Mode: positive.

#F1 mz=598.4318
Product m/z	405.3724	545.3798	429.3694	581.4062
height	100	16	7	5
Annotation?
Ion C33H60NO8+, likely [M+NH4]+ of C33H56O8; structure open. Observed at 235 s.
Peak formulas, by exact mass: m/z 405.3724 C27H49O2+; m/z 581.4062 C33H57O8+ (NH3 lost)
Candidates for C33H56O8 [M+NH4]+, with the chance of each: 21% CCCCCCCCCCCCCCCCCCCCCc1cc(O)cc(OC2OC(C(=O)O)C(O)C(O)C2O)c1 (in silico); 79% other

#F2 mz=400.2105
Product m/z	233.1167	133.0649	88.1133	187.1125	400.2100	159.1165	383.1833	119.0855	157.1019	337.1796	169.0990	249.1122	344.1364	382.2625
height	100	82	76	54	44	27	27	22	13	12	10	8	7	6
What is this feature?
Ion C23H30NO5+, likely [M+NH4]+ of C23H26O5; structure open. Observed at 64 s.
Peak formulas, by exact mass: m/z 119.0855 C9H11+; m/z 133.0649 C9H9O+; m/z 157.1019 C12H13+; m/z 159.1165 C12H15+; m/z 187.1125 C13H15O+; m/z 233.1167 C14H17O3+; m/z 249.1122 C14H17O4+; m/z 337.1796 C22H25O3+ (CH5NO2 lost); m/z 383.1833 C23H27O5+ (NH3 lost); m/z 400.2100 C23H30NO5+ (precursor)

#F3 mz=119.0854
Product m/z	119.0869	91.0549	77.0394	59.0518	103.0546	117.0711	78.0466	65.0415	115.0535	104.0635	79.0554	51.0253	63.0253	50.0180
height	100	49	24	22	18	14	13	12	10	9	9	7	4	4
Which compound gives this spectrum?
The ion is C9H11+. Possibly formed in the source. Observed at 40 s.
Peak formulas, by exact mass: m/z 77.0394 C6H5+ (C3H6 lost); m/z 78.0466 C6H6+•; m/z 91.0549 C7H7+ (C2H4 lost); m/z 103.0546 C8H7+ (CH4 lost); m/z 119.0869 C9H11+ (precursor)

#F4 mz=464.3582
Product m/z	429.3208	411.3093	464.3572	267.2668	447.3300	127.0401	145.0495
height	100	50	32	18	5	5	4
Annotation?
Ion C24H50NO7+, likely [M+NH4]+ of C24H46O7; structure open. Observed at 183 s.
Peak formulas, by exact mass: m/z 145.0495 C6H9O4+; m/z 267.2668 C18H35O+; m/z 411.3093 C24H43O5+ (2 H2O + NH3 lost); m/z 429.3208 C24H45O6+ (H2O + NH3 lost); m/z 447.3300 C24H47O7+ (NH3 lost); m/z 464.3572 C24H50NO7+ (precursor)
Candidates for C24H46O7 [M+NH4]+, with the chance of each: 21% CCCCCCCCCCCCCCCCCC(=O)OCC1OC(O)C(O)C(O)C1O; 5% CCCCCCCCCCCCCCCCCC(=O)OC1C(O)OC(CO)C(O)C1O; 4% CCCCCCCCCCCCCCCCCC(=O)OC1C(O)C(O)OC(CO)C1O; 4% CCCCCCCCCCCCCCCCCC(=O)OC1C(O)C(O)C(O)C(O)C1O; 3% CCCCCCCCCCCCCCCCCC(=O)OCC(O)C(O)C(O)C(O)C=O; 63% other

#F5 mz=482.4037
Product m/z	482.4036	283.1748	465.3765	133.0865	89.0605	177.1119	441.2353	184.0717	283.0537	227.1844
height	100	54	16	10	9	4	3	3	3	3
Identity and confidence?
Ion C25H56NO7+, likely [M+NH4]+ of C25H52O7; structure open. Observed at 176 s.
Peak formulas, by exact mass: m/z 283.1748 C12H27O7+; m/z 465.3765 C25H53O7+ (NH3 lost); m/z 482.4036 C25H56NO7+ (precursor)
Candidates for C25H52O7 [M+NH4]+, with the chance of each: 22% CCCCCCCCCCCCCOCCOCCOCCOCCOCCOCCO; 10% CCCCCCCCCCCC(C)OCCOCCOCCOCCOCCOCCO (in silico); 68% other

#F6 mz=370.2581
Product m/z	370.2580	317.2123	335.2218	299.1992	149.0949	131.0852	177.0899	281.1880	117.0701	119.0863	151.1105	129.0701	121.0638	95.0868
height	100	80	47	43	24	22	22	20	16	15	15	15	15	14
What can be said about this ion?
Ion C20H36NO5+, likely [M+NH4]+ of C20H32O5; structure open. Observed at 28 s.
Peak formulas, by exact mass: m/z 117.0701 C9H9+; m/z 119.0863 C9H11+; m/z 121.0638 C8H9O+; m/z 129.0701 C10H9+; m/z 131.0852 C10H11+; m/z 177.0899 C11H13O2+; m/z 299.1992 C20H27O2+ (H9NO3 lost); m/z 317.2123 C20H29O3+ (2 H2O + NH3 lost); m/z 335.2218 C20H31O4+ (H2O + NH3 lost); m/z 370.2580 C20H36NO5+ (precursor)
Candidates for C20H32O5 [M+NH4]+, with the chance of each: 47% Thromboxane A2, CCCCCC(O)C=CC1OC2CC(O2)C1CC=CCCCC(=O)O; 6% levuglandin E2, CCCCCC(O)C=CC(C=O)C(CC=CCCCC(=O)O)C(C)=O; 5% CCCCCC=CCC(O)C=CC1C(=O)CC(O)C1CCCC(=O)O; 42% other

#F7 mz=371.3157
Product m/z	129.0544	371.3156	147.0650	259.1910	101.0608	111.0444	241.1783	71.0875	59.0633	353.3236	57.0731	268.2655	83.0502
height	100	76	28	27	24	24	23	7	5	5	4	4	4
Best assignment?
Di(2-ethylhexyl) adipate, C22H42O4, [M+H]+, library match (level 2). SMILES CCCCC(CC)COC(=O)CCCCC(=O)OCC(CC)CCCC. Observed at 255 s.
Peak formulas, by exact mass: m/z 83.0502 C5H7O+; m/z 101.0608 C5H9O2+; m/z 111.0444 C6H7O2+; m/z 129.0544 C6H9O3+; m/z 147.0650 C6H11O4+; m/z 259.1910 C14H27O4+ from *OC(=O)CCCCC(=O)OCC(CC)CCCC; m/z 371.3156 C22H43O4+ (precursor)

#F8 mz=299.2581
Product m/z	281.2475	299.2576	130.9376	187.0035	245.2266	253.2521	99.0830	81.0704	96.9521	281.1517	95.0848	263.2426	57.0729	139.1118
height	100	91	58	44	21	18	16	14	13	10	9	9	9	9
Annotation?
Ion C18H35O3+, likely [M+H]+ of C18H34O3; structure open. Observed at 61 s.
Peak formulas, by exact mass: m/z 81.0704 C6H9+; m/z 95.0848 C7H11+; m/z 139.1118 C9H15O+; m/z 245.2266 C18H29+ (3 H2O lost); m/z 253.2521 C17H33O+ (CH2O2 lost); m/z 281.2475 C18H33O2+ (H2O lost); m/z 299.2576 C18H35O3+ (precursor)
Candidates for C18H34O3 [M+H]+, with the chance of each: 16% 10-Oxooctadecanoic acid, CCCCCCCCC(=O)CCCCCCCCC(=O)O; 7% FA 18:1+1O, CCCCCCCCC1OC1CCCCCCCC(=O)O; 4% 9-Oxooctadecanoic acid, CCCCCCCCCC(=O)CCCCCCCC(=O)O; 4% 8-oxo-octadecanoic acid, CCCCCCCCCCC(=O)CCCCCCC(=O)O; 69% other

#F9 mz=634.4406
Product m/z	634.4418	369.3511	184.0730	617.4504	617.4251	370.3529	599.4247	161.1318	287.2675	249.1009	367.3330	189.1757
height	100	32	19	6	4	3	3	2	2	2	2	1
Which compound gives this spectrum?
Level 3: PC 25:1 | C33H64NO8P | [M+H]+. Observed at 238 s.
Peak formulas, by exact mass: m/z 161.1318 C12H17+; m/z 184.0730 C5H15NO4P+; m/z 634.4418 C33H65NO8P+ (precursor)

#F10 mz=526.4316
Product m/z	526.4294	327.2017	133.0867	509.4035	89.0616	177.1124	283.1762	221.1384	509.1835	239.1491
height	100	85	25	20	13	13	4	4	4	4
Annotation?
Ion C27H60NO8+, likely [M+NH4]+ of C27H56O8; structure open. Observed at 122 s.
Peak formulas, by exact mass: m/z 239.1491 C10H23O6+; m/z 283.1762 C12H27O7+; m/z 327.2017 C14H31O8+; m/z 509.4035 C27H57O8+ (NH3 lost); m/z 526.4294 C27H60NO8+ (precursor)

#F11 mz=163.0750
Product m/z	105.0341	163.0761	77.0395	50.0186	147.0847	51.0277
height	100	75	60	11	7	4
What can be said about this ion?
The ion is C10H11O2+. Observed at 60 s.
Peak formulas, by exact mass: m/z 77.0395 C6H5+ (C4H6O2 lost); m/z 105.0341 C7H5O+ (C3H6O lost); m/z 163.0761 C10H11O2+ (precursor)
Candidates, with the chance of each: 32% Allyl benzoate, C=CCOC(=O)c1ccccc1 as [M+H]+; 7% Benzoylacetone, CC(=O)CC(=O)c1ccccc1 as [M+H]+; 4% cyclopropyl benzoate, O=C(OC1CC1)c1ccccc1 as [M+H]+; 3% 3-hydroxypropyl benzoate, O=C(OCCCO)c1ccccc1 as [M+H-H2O]+; 3% 2-hydroxypropyl benzoate, CC(O)COC(=O)c1ccccc1 as [M+H-H2O]+; 51% other

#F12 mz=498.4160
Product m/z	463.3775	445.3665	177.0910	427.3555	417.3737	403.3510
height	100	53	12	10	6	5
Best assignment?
Ion C29H56NO5+, likely [M+NH4]+ of C29H52O5; structure open. Observed at 212 s.
Peak formulas, by exact mass: m/z 177.0910 C11H13O2+; m/z 417.3737 C28H49O2+ (CH7NO3 lost); m/z 427.3555 C29H47O2+ (H9NO3 lost); m/z 445.3665 C29H49O3+ (2 H2O + NH3 lost); m/z 463.3775 C29H51O4+ (H2O + NH3 lost)

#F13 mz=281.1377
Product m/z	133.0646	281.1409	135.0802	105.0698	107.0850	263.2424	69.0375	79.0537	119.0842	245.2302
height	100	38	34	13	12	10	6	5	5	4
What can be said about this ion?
The ion is C15H21O5+. Observed at 53 s.
Peak formulas, by exact mass: m/z 79.0537 C6H7+; m/z 105.0698 C8H9+; m/z 107.0850 C8H11+; m/z 133.0646 C9H9O+; m/z 135.0802 C9H11O+; m/z 281.1409 C15H21O5+ (precursor)

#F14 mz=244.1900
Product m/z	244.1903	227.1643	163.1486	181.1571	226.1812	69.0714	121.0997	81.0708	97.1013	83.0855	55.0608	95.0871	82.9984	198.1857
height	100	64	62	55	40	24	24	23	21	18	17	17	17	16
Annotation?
The ion is C13H26NO3+. Observed at 198 s.
Peak formulas, by exact mass: m/z 81.0708 C6H9+; m/z 83.0855 C6H11+; m/z 97.1013 C7H13+; m/z 163.1486 C12H19+ (CH7NO3 lost); m/z 198.1857 C12H24NO+ (CH2O2 lost); m/z 226.1812 C13H24NO2+ (H2O lost); m/z 227.1643 C13H23O3+ (NH3 lost); m/z 244.1903 C13H26NO3+ (precursor)
Candidates for C13H25NO3 [M+H]+, with the chance of each: 11% 13-amino-13-oxotridecanoic acid, NC(=O)CCCCCCCCCCCC(=O)O (in silico); 89% other

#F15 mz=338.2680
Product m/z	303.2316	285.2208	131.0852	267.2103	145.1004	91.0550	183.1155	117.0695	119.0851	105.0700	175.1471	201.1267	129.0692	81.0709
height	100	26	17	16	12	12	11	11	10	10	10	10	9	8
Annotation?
The ion is C20H36NO3+. Observed at 48 s.
Peak formulas, by exact mass: m/z 81.0709 C6H9+; m/z 91.0550 C7H7+; m/z 105.0700 C8H9+; m/z 117.0695 C9H9+; m/z 119.0851 C9H11+; m/z 129.0692 C10H9+; m/z 131.0852 C10H11+; m/z 145.1004 C11H13+; m/z 175.1471 C13H19+; m/z 267.2103 C20H27+ (H9NO3 lost); m/z 285.2208 C20H29O+ (2 H2O + NH3 lost); m/z 303.2316 C20H31O2+ (H2O + NH3 lost)

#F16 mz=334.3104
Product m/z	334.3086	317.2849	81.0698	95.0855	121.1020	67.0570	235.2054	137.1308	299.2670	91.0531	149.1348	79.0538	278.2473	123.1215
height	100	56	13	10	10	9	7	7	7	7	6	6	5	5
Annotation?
The ion is C22H40NO+. Observed at 209 s.
Peak formulas, by exact mass: m/z 79.0538 C6H7+; m/z 81.0698 C6H9+; m/z 95.0855 C7H11+; m/z 121.1020 C9H13+; m/z 235.2054 C16H27O+ (C6H13N lost); m/z 278.2473 C18H32NO+ (C4H8 lost); m/z 317.2849 C22H37O+ (NH3 lost); m/z 334.3086 C22H40NO+ (precursor)

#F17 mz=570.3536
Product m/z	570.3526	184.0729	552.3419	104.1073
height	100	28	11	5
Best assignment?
Lipid: LPC 22:5 (C30H52NO7P, [M+H]+). Observed at 83 s.
Peak formulas, by exact mass: m/z 104.1073 C5H14NO+; m/z 184.0729 C5H15NO4P+; m/z 552.3419 C30H51NO6P+ (H2O lost); m/z 570.3526 C30H53NO7P+ (precursor)

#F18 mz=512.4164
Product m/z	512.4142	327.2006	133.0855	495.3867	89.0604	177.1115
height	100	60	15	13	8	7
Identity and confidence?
Ion C26H58NO8+, likely [M+NH4]+ of C26H54O8; structure open. Observed at 102 s.
Peak formulas, by exact mass: m/z 89.0604 C4H9O2+; m/z 133.0855 C6H13O3+; m/z 177.1115 C8H17O4+; m/z 327.2006 C14H31O8+; m/z 495.3867 C26H55O8+ (NH3 lost); m/z 512.4142 C26H58NO8+ (precursor)
Candidates for C26H54O8 [M+NH4]+, with the chance of each: 18% Dodecylheptaglycol, CCCCCCCCCCCCOCCOCCOCCOCCOCCOCCOCCO; 7% CCCCCCCCCCC(C)OCCOCCOCCOCCOCCOCCOCCO (in silico); 6% CCCCCCCC(CCCC)OCCOCCOCCOCCOCCOCCOCCO; 69% other

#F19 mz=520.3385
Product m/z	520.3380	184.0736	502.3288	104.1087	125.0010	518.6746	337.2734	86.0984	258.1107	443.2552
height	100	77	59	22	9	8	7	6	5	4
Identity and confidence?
The ion is C26H51NO7P+. Observed at 79 s.
Peak formulas, by exact mass: m/z 125.0010 C2H6O4P+; m/z 184.0736 C5H15NO4P+; m/z 258.1107 C8H21NO6P+; m/z 337.2734 C21H37O3+; m/z 443.2552 C23H40O6P+ (C3H11NO lost); m/z 502.3288 C26H49NO6P+ (H2O lost); m/z 520.3380 C26H51NO7P+ (precursor)

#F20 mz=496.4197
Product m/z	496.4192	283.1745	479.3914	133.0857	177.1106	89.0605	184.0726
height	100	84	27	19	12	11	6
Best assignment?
Ion C26H58NO7+, likely [M+NH4]+ of C26H54O7; structure open. Observed at 153 s.
Peak formulas, by exact mass: m/z 283.1745 C12H27O7+; m/z 479.3914 C26H55O7+ (NH3 lost); m/z 496.4192 C26H58NO7+ (precursor)
Candidates for C26H54O7 [M+NH4]+, with the chance of each: 30% 3,6,9,12,15,18-Hexaoxadotriacontan-1-ol, CCCCCCCCCCCCCCOCCOCCOCCOCCOCCOCCO; 7% CCCCCCCCCCCCC(C)OCCOCCOCCOCCOCCOCCO (in silico); 63% other

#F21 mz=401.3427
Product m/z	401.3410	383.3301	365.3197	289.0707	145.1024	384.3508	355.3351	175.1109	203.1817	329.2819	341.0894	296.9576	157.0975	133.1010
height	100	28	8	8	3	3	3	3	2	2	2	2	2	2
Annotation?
The ion is C27H45O2+. Observed at 252 s.
Peak formulas, by exact mass: m/z 133.1010 C10H13+; m/z 175.1109 C12H15O+; m/z 329.2819 C23H37O+ (C4H8O lost); m/z 355.3351 C26H43+ (CH2O2 lost); m/z 365.3197 C27H41+ (2 H2O lost); m/z 383.3301 C27H43O+ (H2O lost); m/z 401.3410 C27H45O2+ (precursor)
Candidates for C27H44O2 [M+H]+, with the chance of each: 25% alfacalcidol, C=C1C(=CC=C2CCCC3(C)C2CCC3C(C)CCCC(C)C)CC(O)CC1O; 5% cholesta-5,7-dien-3beta,25-diol, CC(CCCC(C)(C)O)C1CCC2C3=CC=C4CC(O)CCC4(C)C3CCC21C; 3% 7-Dehydrocholesterol 5,6-oxide, CC(C)CCCC(C)C1CCC2C3=CC4OC45CC(O)CCC5(C)C3CCC21C; 67% other

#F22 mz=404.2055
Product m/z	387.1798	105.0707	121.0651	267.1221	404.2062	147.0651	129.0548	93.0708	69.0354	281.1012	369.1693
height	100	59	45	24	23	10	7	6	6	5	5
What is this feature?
Ion C22H30NO6+, likely [M+NH4]+ of C22H26O6; structure open. Observed at 31 s.
Peak formulas, by exact mass: m/z 93.0708 C7H9+; m/z 105.0707 C8H9+; m/z 121.0651 C8H9O+; m/z 129.0548 C6H9O3+; m/z 147.0651 C6H11O4+; m/z 267.1221 C14H19O5+; m/z 281.1012 C14H17O6+; m/z 369.1693 C22H25O5+ (H2O + NH3 lost); m/z 387.1798 C22H27O6+ (NH3 lost); m/z 404.2062 C22H30NO6+ (precursor)
Candidates for C22H26O6 [M+NH4]+, with the chance of each: 47% Cc1ccc(C2OC3COC(c4ccc(C)cc4)OC3C(C(O)CO)O2)cc1; 6% Cc1cccc(C2OC3COC(c4cccc(C)c4)OC3C(C(O)CO)O2)c1; 5% Cc1ccccc1C1OC2COC(c3ccccc3C)OC2C(C(O)CO)O1; 4% Cc1ccc(C2OCC(C3OC(c4ccc(C)cc4)OC3C(O)CO)O2)cc1; 38% other

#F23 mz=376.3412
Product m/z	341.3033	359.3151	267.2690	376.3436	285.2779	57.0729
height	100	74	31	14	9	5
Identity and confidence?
Ion C21H46NO4+, likely [M+NH4]+ of C21H42O4; structure open. Observed at 225 s.
Peak formulas, by exact mass: m/z 267.2690 C18H35O+; m/z 285.2779 C18H37O2+ (C3H9NO2 lost); m/z 341.3033 C21H41O3+ (H2O + NH3 lost); m/z 359.3151 C21H43O4+ (NH3 lost); m/z 376.3436 C21H46NO4+ (precursor)

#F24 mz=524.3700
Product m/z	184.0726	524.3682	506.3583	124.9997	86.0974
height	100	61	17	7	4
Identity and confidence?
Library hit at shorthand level: LPC 18:0 | C26H54NO7P | [M+H]+. Observed at 130 s.
Peak formulas, by exact mass: m/z 86.0974 C5H12N+; m/z 184.0726 C5H15NO4P+; m/z 506.3583 C26H53NO6P+ (H2O lost); m/z 524.3682 C26H55NO7P+ (precursor)

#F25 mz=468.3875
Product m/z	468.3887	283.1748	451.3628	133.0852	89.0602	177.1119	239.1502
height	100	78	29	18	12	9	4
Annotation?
Ion C24H54NO7+, likely [M+NH4]+ of C24H50O7; structure open. Observed at 107 s.
Peak formulas, by exact mass: m/z 239.1502 C10H23O6+; m/z 283.1748 C12H27O7+; m/z 451.3628 C24H51O7+ (NH3 lost); m/z 468.3887 C24H54NO7+ (precursor)
Candidates for C24H50O7 [M+NH4]+, with the chance of each: 45% Hexaethylene glycol monododecyl ether, CCCCCCCCCCCCOCCOCCOCCOCCOCCOCCO; 4% CCCCCCCCCCC(C)OCCOCCOCCOCCOCCOCCO (in silico); 3% CCCCCCCC(CCCC)OCCOCCOCCOCCOCCOCCO; 48% other

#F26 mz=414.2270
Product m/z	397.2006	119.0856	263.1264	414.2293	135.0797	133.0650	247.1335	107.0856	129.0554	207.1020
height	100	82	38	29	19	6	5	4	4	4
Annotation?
Ion C24H32NO5+, likely [M+NH4]+ of C24H28O5; structure open. Observed at 58 s.
Peak formulas, by exact mass: m/z 107.0856 C8H11+; m/z 119.0856 C9H11+; m/z 129.0554 C6H9O3+; m/z 133.0650 C9H9O+; m/z 135.0797 C9H11O+; m/z 207.1020 C12H15O3+; m/z 247.1335 C15H19O3+; m/z 263.1264 C15H19O4+; m/z 397.2006 C24H29O5+ (NH3 lost); m/z 414.2293 C24H32NO5+ (precursor)

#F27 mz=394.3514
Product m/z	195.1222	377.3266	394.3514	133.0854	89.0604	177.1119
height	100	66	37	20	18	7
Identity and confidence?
Ion C21H48NO5+, likely [M+NH4]+ of C21H44O5; structure open. Observed at 129 s.
Peak formulas, by exact mass: m/z 195.1222 C8H19O5+; m/z 377.3266 C21H45O5+ (NH3 lost); m/z 394.3514 C21H48NO5+ (precursor)
Candidates for C21H44O5 [M+NH4]+, with the chance of each: 26% 2-[2-[2-(2-tridecoxyethoxy)ethoxy]ethoxy]ethanol, CCCCCCCCCCCCCOCCOCCOCCOCCO; 3% 2-[2-[2-[2-(11-methyldodecoxy)ethoxy]ethoxy]ethoxy]ethanol, CC(C)CCCCCCCCCCOCCOCCOCCOCCO; 71% other

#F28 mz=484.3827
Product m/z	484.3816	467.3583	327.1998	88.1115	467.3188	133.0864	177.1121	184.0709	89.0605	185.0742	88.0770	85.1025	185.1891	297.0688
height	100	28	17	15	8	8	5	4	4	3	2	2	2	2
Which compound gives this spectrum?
The ion is C24H54NO8+. Observed at 67 s.
Peak formulas, by exact mass: m/z 89.0605 C4H9O2+; m/z 133.0864 C6H13O3+; m/z 177.1121 C8H17O4+; m/z 185.1891 C12H25O+; m/z 327.1998 C14H31O8+; m/z 467.3583 C24H51O8+ (NH3 lost); m/z 484.3816 C24H54NO8+ (precursor)

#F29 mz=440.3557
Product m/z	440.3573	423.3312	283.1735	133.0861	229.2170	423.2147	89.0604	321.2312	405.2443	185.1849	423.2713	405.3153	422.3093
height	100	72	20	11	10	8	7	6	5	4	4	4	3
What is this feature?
Ion C22H50NO7+, likely [M+NH4]+ of C22H46O7; structure open. Likely class: Organooxygen compounds. Observed at 72 s.
Peak formulas, by exact mass: m/z 89.0604 C4H9O2+; m/z 133.0861 C6H13O3+; m/z 229.2170 C14H29O2+; m/z 283.1735 C12H27O7+; m/z 423.3312 C22H47O7+ (NH3 lost); m/z 440.3573 C22H50NO7+ (precursor)
Candidates for C22H46O7 [M+NH4]+, with the chance of each: 48% CCCCCCCCCCOCCOCCOCCOCCOCCOCCO; 5% CC(C)CCCCCCCOCCOCCOCCOCCOCCOCCO; 3% CCC(C)CCCCCCOCCOCCOCCOCCOCCOCCO (in silico); 44% other

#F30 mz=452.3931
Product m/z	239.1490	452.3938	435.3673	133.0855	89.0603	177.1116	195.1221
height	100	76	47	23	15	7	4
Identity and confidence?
Ion C24H54NO6+, likely [M+NH4]+ of C24H50O6; structure open. Likely class: Organooxygen compounds. Observed at 155 s.
Peak formulas, by exact mass: m/z 195.1221 C8H19O5+; m/z 239.1490 C10H23O6+; m/z 435.3673 C24H51O6+ (NH3 lost); m/z 452.3938 C24H54NO6+ (precursor)
Candidates for C24H50O6 [M+NH4]+, with the chance of each: 43% CCCCCCCCCCCCCCOCCOCCOCCOCCOCCO; 5% CCCCCCCCCCCCC(C)OCCOCCOCCOCCOCCO (in silico); 52% other

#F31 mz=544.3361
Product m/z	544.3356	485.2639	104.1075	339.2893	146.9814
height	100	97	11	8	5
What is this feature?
Ion C26H52NNaO7P+, likely [M+Na]+ of C26H52NO7P; structure open. Observed at 110 s.
Peak formulas, by exact mass: m/z 104.1075 C5H14NO+; m/z 146.9814 C2H5NaO4P+; m/z 485.2639 C23H43NaO7P+ (C3H9N lost); m/z 544.3356 C26H52NNaO7P+ (precursor)

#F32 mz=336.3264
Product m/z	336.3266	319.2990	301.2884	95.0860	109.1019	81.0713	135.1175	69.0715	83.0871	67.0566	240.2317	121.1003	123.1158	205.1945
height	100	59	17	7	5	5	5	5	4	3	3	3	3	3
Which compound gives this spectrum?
The ion is C22H42NO+. Observed at 232 s.
Peak formulas, by exact mass: m/z 95.0860 C7H11+; m/z 109.1019 C8H13+; m/z 121.1003 C9H13+; m/z 123.1158 C9H15+; m/z 135.1175 C10H15+; m/z 205.1945 C15H25+; m/z 240.2317 C15H30NO+ (C7H12 lost); m/z 301.2884 C22H37+ (H2O + NH3 lost); m/z 319.2990 C22H39O+ (NH3 lost); m/z 336.3266 C22H42NO+ (precursor)

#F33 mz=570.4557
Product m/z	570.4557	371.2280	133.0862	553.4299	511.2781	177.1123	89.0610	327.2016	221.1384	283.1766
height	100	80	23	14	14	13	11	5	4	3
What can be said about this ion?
Ion C29H64NO9+, likely [M+NH4]+ of C29H60O9; structure open. Observed at 117 s.
Peak formulas, by exact mass: m/z 133.0862 C6H13O3+; m/z 177.1123 C8H17O4+; m/z 221.1384 C10H21O5+; m/z 283.1766 C12H27O7+; m/z 327.2016 C14H31O8+; m/z 371.2280 C16H35O9+; m/z 553.4299 C29H61O9+ (NH3 lost); m/z 570.4557 C29H64NO9+ (precursor)
Candidates for C29H60O9 [M+NH4]+, with the chance of each: 23% CCCCCCCCCCCC(C)OCCOCCOCCOCCOCCOCCOCCOCCO; 6% CCCCCCCCCCCCCOCCOCCOCCOCCOCCOCCOCCOCCO; 3% CCCCCCC(CCCCCC)OCCOCCOCCOCCOCCOCCOCCOCCO (in silico); 68% other

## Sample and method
Organism or sample type: Rattus norvegicus
Sample metadata: method: reversed phase LC-QTOF; material: plasma; feeding state: Fast; treatment: ad libitum feeding; time: 52 weeks of diet; genotype: high capacity runner
Dataset: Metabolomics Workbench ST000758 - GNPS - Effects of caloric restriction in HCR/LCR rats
